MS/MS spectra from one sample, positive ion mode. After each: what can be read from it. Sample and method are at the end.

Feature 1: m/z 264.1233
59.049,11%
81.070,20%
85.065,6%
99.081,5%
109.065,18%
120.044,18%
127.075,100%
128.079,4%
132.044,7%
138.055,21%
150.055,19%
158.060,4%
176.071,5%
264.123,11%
Composition C14H18NO4+; not identified further. Class: Benzene and substituted derivatives. (p = 0.99). It comes off at 3.8 min.
Peak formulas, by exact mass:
  m/z 264.123 C14H18NO4+ (precursor)
  m/z 176.071 C10H10NO2+ (loss of C4H8O2)
  m/z 158.060 C10H8NO+
  m/z 150.055 C8H8NO2+
  m/z 138.055 C7H8NO2+
  m/z 132.044 C8H6NO+
  m/z 127.075 C7H11O2+
  m/z 120.044 C7H6NO+
  m/z 109.065 C7H9O+
  m/z 99.081 C6H11O+
  m/z 85.065 C5H9O+
  m/z 81.070 C6H9+
  m/z 59.049 C3H7O+

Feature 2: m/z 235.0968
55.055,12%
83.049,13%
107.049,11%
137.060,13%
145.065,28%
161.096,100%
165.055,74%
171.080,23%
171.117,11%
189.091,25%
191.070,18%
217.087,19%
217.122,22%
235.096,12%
Composition C13H15O4+; not identified further. (p = 1.00). It comes off at 3.9 min.
Peak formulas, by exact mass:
  m/z 235.096 C13H15O4+ (precursor)
  m/z 217.087 C13H13O3+ (loss of H2O)
  m/z 191.070 C11H11O3+ (loss of C2H4O)
  m/z 189.091 C12H13O2+ (loss of CH2O2)
  m/z 171.080 C12H11O+ (loss of CH2O2 + H2O)
  m/z 165.055 C9H9O3+ (loss of C4H6O)
  m/z 161.096 C11H13O+ (loss of C2H2O3)
  m/z 145.065 C10H9O+ (loss of C3H6O3)
  m/z 137.060 C8H9O2+ (loss of C5H6O2)
  m/z 107.049 C7H7O+
  m/z 83.049 C5H7O+
  m/z 55.055 C4H7+

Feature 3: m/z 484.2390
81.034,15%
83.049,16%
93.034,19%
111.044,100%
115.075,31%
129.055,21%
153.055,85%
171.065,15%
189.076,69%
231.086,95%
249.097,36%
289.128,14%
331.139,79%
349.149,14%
Ion C20H38NO12+, likely [M+NH4]+ of C20H34O12; structure open. (p = 1.00). It comes off at 3.9 min.
Peak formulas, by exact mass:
  m/z 349.149 C15H25O9+
  m/z 289.128 C13H21O7+
  m/z 249.097 C10H17O7+
  m/z 231.086 C10H15O6+
  m/z 189.076 C8H13O5+
  m/z 171.065 C8H11O4+
  m/z 153.055 C8H9O3+
  m/z 129.055 C6H9O3+
  m/z 115.075 C6H11O2+
  m/z 111.044 C6H7O2+
  m/z 93.034 C6H5O+
  m/z 83.049 C5H7O+
  m/z 81.034 C5H5O+

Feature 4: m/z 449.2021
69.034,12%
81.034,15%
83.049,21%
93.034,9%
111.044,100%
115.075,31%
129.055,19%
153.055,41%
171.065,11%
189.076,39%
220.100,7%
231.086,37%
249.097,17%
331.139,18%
Composition C20H33O11+; not identified further. (p = 1.00). It comes off at 3.9 min.
Peak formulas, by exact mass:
  m/z 331.139 C15H23O8+
  m/z 249.097 C10H17O7+
  m/z 231.086 C10H15O6+
  m/z 189.076 C8H13O5+
  m/z 171.065 C8H11O4+
  m/z 153.055 C8H9O3+
  m/z 129.055 C6H9O3+
  m/z 115.075 C6H11O2+
  m/z 111.044 C6H7O2+
  m/z 93.034 C6H5O+
  m/z 83.049 C5H7O+
  m/z 81.034 C5H5O+
  m/z 69.034 C4H5O+

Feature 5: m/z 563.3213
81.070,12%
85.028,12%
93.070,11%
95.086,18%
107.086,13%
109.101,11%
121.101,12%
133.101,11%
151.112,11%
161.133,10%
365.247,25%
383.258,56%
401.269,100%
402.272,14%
Ion C31H47O9+, likely [M+H]+ of C31H46O9; structure open. (p = 0.94). It comes off at 3.9 min.
Peak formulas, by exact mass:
  m/z 401.269 C25H37O4+
  m/z 383.258 C25H35O3+
  m/z 365.247 C25H33O2+
  m/z 161.133 C12H17+
  m/z 151.112 C10H15O+
  m/z 109.101 C8H13+
  m/z 107.086 C8H11+
  m/z 95.086 C7H11+
  m/z 93.070 C7H9+
  m/z 85.028 C4H5O2+
  m/z 81.070 C6H9+

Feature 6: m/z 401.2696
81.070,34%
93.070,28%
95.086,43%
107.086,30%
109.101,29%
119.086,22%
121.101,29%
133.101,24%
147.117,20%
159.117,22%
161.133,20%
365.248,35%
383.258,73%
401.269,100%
Composition C25H37O4+; not identified further. (p = 1.00). It comes off at 3.9 min.
Peak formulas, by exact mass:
  m/z 401.269 C25H37O4+ (precursor)
  m/z 383.258 C25H35O3+ (loss of H2O)
  m/z 365.248 C25H33O2+ (loss of 2 H2O)
  m/z 161.133 C12H17+
  m/z 159.117 C12H15+
  m/z 147.117 C11H15+
  m/z 119.086 C9H11+
  m/z 109.101 C8H13+
  m/z 107.086 C8H11+
  m/z 95.086 C7H11+
  m/z 93.070 C7H9+
  m/z 81.070 C6H9+

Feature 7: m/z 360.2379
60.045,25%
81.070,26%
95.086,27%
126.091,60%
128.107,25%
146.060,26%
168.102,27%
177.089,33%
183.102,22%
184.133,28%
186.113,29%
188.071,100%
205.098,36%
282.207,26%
Composition C18H34NO6+; not identified further. Another ion of the same compound would help confirm this. (p = 0.96). It comes off at 4.0 min.
Peak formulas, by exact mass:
  m/z 282.207 C16H28NO3+ (loss of C2H6O3)
  m/z 188.071 C11H10NO2+
  m/z 186.113 C9H16NO3+
  m/z 184.133 C10H18NO2+
  m/z 183.102 C10H15O3+
  m/z 168.102 C9H14NO2+
  m/z 95.086 C7H11+
  m/z 81.070 C6H9+

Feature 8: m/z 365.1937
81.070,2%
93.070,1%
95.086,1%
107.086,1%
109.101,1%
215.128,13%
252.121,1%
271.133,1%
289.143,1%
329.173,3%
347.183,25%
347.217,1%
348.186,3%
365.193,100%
Ion C18H30NaO6+, likely [M+Na]+ of C18H30O6; structure open. (p = 0.99). It comes off at 4.0 min.
Peak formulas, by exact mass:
  m/z 365.193 C18H30NaO6+ (precursor)
  m/z 347.183 C18H28NaO5+ (loss of H2O)
  m/z 215.128 C11H19O4+
  m/z 109.101 C8H13+
  m/z 107.086 C8H11+
  m/z 95.086 C7H11+
  m/z 93.070 C7H9+
  m/z 81.070 C6H9+
Chance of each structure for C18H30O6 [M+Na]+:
  2,3-Dinor-TXB2 (LMFA03030003), CCCCCC(O)C=CC1OC(O)CC(O)C1CC=CCC(=O)O: 6%
  CCC(C=CC1C2CC(OO2)C1CCCCCCCC(=O)O)OO: 4%
  something else: 90%

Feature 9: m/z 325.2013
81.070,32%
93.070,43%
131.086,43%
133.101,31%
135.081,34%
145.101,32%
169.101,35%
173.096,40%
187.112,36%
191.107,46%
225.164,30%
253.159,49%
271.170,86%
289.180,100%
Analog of Verrucarol (CC1=CC2OC3CC(O)C(C)(C2(CO)CC1)C31CO1); mass difference +58.0419, +C3H6O. Ion C18H29O5+, neutral C18H28O5. The link is tentative. It comes off at 4.0 min.
Peak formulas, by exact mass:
  m/z 289.180 C18H25O3+ (loss of 2 H2O)
  m/z 271.170 C18H23O2+ (loss of 3 H2O)
  m/z 253.159 C18H21O+ (loss of H8O4)
  m/z 191.107 C12H15O2+
  m/z 173.096 C12H13O+
  m/z 169.101 C13H13+
  m/z 145.101 C11H13+
  m/z 135.081 C9H11O+
  m/z 131.086 C10H11+
  m/z 93.070 C7H9+
  m/z 81.070 C6H9+

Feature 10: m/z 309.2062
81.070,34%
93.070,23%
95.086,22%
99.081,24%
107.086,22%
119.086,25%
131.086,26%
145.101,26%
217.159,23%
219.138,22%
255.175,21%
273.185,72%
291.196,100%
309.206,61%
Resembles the [M+H-2H2O]+ spectrum of FA 18:2;O3 (m/z 293.2111); the precursor differs by +O. Ion formula C18H29O4+. The link is tentative. It comes off at 4.0 min.
Peak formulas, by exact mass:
  m/z 309.206 C18H29O4+ (precursor)
  m/z 291.196 C18H27O3+ (loss of H2O)
  m/z 273.185 C18H25O2+ (loss of 2 H2O)
  m/z 255.175 C18H23O+ (loss of 3 H2O)
  m/z 145.101 C11H13+
  m/z 131.086 C10H11+
  m/z 119.086 C9H11+
  m/z 107.086 C8H11+
  m/z 99.081 C6H11O+
  m/z 95.086 C7H11+
  m/z 93.070 C7H9+
  m/z 81.070 C6H9+

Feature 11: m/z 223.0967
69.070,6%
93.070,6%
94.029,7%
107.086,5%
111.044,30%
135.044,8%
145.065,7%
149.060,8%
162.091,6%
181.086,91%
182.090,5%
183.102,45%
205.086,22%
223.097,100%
Composition C12H15O4+; not identified further. (p = 1.00). It comes off at 4.0 min.
Peak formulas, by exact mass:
  m/z 223.097 C12H15O4+ (precursor)
  m/z 205.086 C12H13O3+ (loss of H2O)
  m/z 181.086 C10H13O3+ (loss of C2H2O)
  m/z 149.060 C9H9O2+ (loss of C3H6O2)
  m/z 145.065 C10H9O+ (loss of C2H6O3)
  m/z 135.044 C8H7O2+ (loss of C4H8O2)
  m/z 111.044 C6H7O2+
  m/z 107.086 C8H11+
  m/z 93.070 C7H9+
  m/z 69.070 C5H9+

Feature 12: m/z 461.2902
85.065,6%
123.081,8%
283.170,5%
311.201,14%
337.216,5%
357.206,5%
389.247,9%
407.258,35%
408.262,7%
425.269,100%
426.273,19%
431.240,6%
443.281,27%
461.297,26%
Composition C27H41O6+; not identified further. (p = 0.98). It comes off at 4.1 min.
Peak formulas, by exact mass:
  m/z 443.281 C27H39O5+ (loss of H2O)
  m/z 425.269 C27H37O4+ (loss of 2 H2O)
  m/z 407.258 C27H35O3+ (loss of 3 H2O)
  m/z 389.247 C27H33O2+ (loss of H8O4)
  m/z 357.206 C22H29O4+
  m/z 311.201 C21H27O2+
  m/z 283.170 C19H23O2+
  m/z 123.081 C8H11O+
  m/z 85.065 C5H9O+

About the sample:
Source: Alternaria
Mass spectrometer: Q Exactive
Method: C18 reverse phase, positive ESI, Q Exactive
Time: 3 weeks
Extract: ethyl acetate
Material: fungal culture extract
Study: Chemical and Genetic Fungal Diversity
